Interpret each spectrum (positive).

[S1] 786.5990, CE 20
strong (>30%): 184.0730 [C5H15NO4P+]
medium (5-30%): 185.0761 786.5975 [precursor]
Interpretation: Ion formula C44H85NO8P+; adduct and structure open. Likely class: Glycerophospholipids. RT = 277 s

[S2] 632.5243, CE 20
strong (>30%): 335.2608 337.2588 337.2767 338.2833 [C24H36N+] 597.4696 615.4893
medium (5-30%): 105.0731 107.0883 109.0990 119.0829 121.1002 [C9H13+] 123.1183 [C9H15+] 129.0699 [C10H9+] 135.1184 [C10H15+] 136.1191 147.1216 149.1297 149.1370 174.1346 213.1647 [C16H21+] 261.2138 261.2300 263.2420 317.2360 336.2564 [C20H34NO3+] 338.2662 [C20H36NO3+] 524.4441 597.5035 598.4814 [C38H64NO4+] 605.8798
weak (<5%): 133.0963 137.1365 145.0927 189.1723 221.1764 [C11H25O4+] 475.3576
Interpretation: Ion formula C39H70NO5+; adduct and structure open. Likely class: Glycerolipids. RT = 277 s

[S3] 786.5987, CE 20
strong (>30%): 184.0729 [C5H15NO4P+]
medium (5-30%): 185.0744 786.5964 [precursor]
Interpretation: Ion formula C44H85NO8P+; adduct and structure open. Likely class: Glycerophospholipids. RT = 286 s

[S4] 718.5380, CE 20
strong (>30%): 577.5142 578.5389
weak (<5%): 579.5175 [C33H72O5P+]
Interpretation: Fragments are those of a phosphatidylethanolamine. Mass fits PE 34:1, C39H76NO8P, as [M+H]+. Sum composition; the individual chains are not resolved. RT = 273 s

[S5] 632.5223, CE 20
strong (>30%): 335.2607 337.2704 [C21H37O3+] 338.2811
medium (5-30%): 107.0894 109.1006 [C8H13+] 121.1007 [C9H13+] 123.1202 131.0832 133.0968 135.0538 135.1149 135.1241 147.1178 [C11H15+] 175.1445 243.2103 [C18H27+] 261.2210 [C18H29O+] 263.2484 317.2487 [C21H33O2+] 336.2489 336.2651 339.2757 597.4844 [C39H65O4+] 597.5051 598.4746 615.4890 615.5170 616.4924 [C38H66NO5+]
weak (<5%): 119.0854 [C9H11+] 120.0845 173.1309 [C13H17+] 185.1278 338.2126 [C22H28NO2+]
Interpretation: Ion formula C39H70NO5+; adduct and structure open. Likely class: Glycerolipids. RT = 276 s

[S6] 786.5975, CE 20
strong (>30%): 184.0730 [C5H15NO4P+]
medium (5-30%): 185.0751 786.5991 [precursor]
Interpretation: Ion formula C44H85NO8P+; adduct and structure open. Likely class: Glycerophospholipids. RT = 279 s

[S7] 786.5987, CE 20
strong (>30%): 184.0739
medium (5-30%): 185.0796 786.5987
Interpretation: Ion formula C44H85NO8P+; adduct and structure open. Likely class: Glycerophospholipids. RT = 286 s

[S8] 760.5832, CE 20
strong (>30%): 184.0719 [C5H15NO4P+]
medium (5-30%): 185.0742 760.5919 [precursor]
Interpretation: [M+H]+ of PC 34:1, C42H82NO8P (rule-based lipid annotation). RT = 286 s

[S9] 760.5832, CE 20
strong (>30%): 184.0734 [C5H15NO4P+]
medium (5-30%): 185.0709 185.0805 [C9H13O4+] 760.5825 [precursor]
Interpretation: Level 3: PC 34:1 | C42H82NO8P | [M+H]+. RT = 287 s

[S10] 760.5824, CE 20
strong (>30%): 184.0731 [C5H15NO4P+]
medium (5-30%): 185.0764 760.5836 [precursor]
Interpretation: C42H83NO8P+; most likely C42H82NO8P as [M+H]+. No structure assigned. Likely class: Glycerophospholipids. RT = 273 s

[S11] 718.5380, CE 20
strong (>30%): 577.5162 [C37H69O4+] 578.5167 [C36H68NO4+]
medium (5-30%): 109.1021 [C8H13+] 110.1038 120.0809 [C8H10N+] 136.1203 147.1189 161.1279 184.0698 265.2493 266.2595 299.2008 301.2082 306.2829 308.2973 [C20H38NO+] 342.2723 369.3469 380.8513 436.2434 [C20H39NO7P+] 454.3120 577.4249 [C31H62O7P+] 578.5508 [C37H72NO3+] 585.3763 603.5232
weak (<5%): 208.1051 435.6966 579.5089 [C33H72O5P+] 591.5435
Interpretation: Ion formula C39H77NO8P+; adduct and structure open. Likely class: Glycerophospholipids. RT = 274 s

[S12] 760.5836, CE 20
strong (>30%): 184.0733 [C5H15NO4P+]
medium (5-30%): 185.0757 760.5907 [precursor]
Interpretation: C42H83NO8P+; most likely C42H82NO8P as [M+H]+. No structure assigned. Likely class: Glycerophospholipids. RT = 277 s

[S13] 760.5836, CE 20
strong (>30%): 184.0735 [C5H15NO4P+]
medium (5-30%): 185.0752 760.5817 [precursor]
Interpretation: C42H83NO8P+; most likely C42H82NO8P as [M+H]+. No structure assigned. Likely class: Glycerophospholipids. RT = 278 s

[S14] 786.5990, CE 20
strong (>30%): 184.0733 [C5H15NO4P+]
medium (5-30%): 185.0773 786.5988
Interpretation: Level 3: PC 36:2 | C44H84NO8P | [M+H]+. Sum composition; the individual chains are not resolved. RT = 276 s

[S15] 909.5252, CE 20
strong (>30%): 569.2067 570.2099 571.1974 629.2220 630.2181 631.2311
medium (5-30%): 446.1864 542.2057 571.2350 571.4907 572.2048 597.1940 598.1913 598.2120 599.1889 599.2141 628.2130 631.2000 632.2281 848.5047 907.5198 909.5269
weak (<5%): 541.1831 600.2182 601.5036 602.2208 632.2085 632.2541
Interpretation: Unassigned. RT = 274 s

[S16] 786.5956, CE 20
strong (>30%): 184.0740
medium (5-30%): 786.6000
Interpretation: Ion formula C44H85NO8P+; adduct and structure open. Likely class: Glycerophospholipids. RT = 288 s

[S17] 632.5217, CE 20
strong (>30%): 335.2633 597.4884 [C39H65O4+] 598.4876 [C38H64NO4+]
medium (5-30%): 105.0704 [C8H9+] 109.1015 [C8H13+] 111.1193 121.0963 121.1055 133.0987 135.1159 [C10H15+] 145.1071 147.1179 [C11H15+] 149.1342 [C11H17+] 161.1413 243.1991 243.2125 [C18H27+] 261.2210 [C18H29O+] 278.2184 336.2649 337.2699 338.2731 581.4698 598.5127 599.4940 616.5120
weak (<5%): 119.0866 [C9H11+] 145.0954 173.1371 337.2891 [C25H37+] 339.2673 [C24H35O+] 600.5206 615.4980 [C39H67O5+]
Interpretation: Ion formula C39H70NO5+; adduct and structure open. Likely class: Glycerolipids. RT = 280 s

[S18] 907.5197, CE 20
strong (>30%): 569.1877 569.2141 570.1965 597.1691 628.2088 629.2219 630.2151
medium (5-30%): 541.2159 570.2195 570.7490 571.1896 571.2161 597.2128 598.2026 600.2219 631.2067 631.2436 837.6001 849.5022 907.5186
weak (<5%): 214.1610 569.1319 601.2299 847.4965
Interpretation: Unassigned. RT = 275 s

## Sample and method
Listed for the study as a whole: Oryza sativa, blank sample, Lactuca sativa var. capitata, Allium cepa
Instrument: Waters Xevo G2 Q-Tof
Sample metadata: tissue: pericarp; organism: Citrullus lanatus subsp. Vulgaris
Title: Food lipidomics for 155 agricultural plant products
